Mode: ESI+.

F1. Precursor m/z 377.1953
377.1940 / 100.0 = C21H29O6+ precursor, 173.0960 / 32.9 = C12H13O+, 131.0855 / 17.3 = C10H11+, 109.0651 / 31.5 = C7H9O+, 105.0702 / 19.1 = C8H9+, 95.0496 / 17.2 = C6H7O+, 93.0704 / 20.9 = C7H9+, 91.0547 / 18.2 = C7H7+, 81.0705 / 23.0 = C6H9+, 79.0548 / 18.8 = C6H7+
Call: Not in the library, but it fragments like Hydrocortisone (CC12CCC(=O)C=C1CCC1C2C(O)CC2(C)C1CCC2(O)C(=O)CO) offset by +13.9793 = +O -H2. Ion C21H29O6+, neutral C21H28O6. Treat the relationship as a lead only. Observed at 437 s.

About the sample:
Source given for the study: environmental samples
Acquired on: Q Exactive
Sample: material: seawater dissolved organic matter; method: IODA acquisition, positive mode
Data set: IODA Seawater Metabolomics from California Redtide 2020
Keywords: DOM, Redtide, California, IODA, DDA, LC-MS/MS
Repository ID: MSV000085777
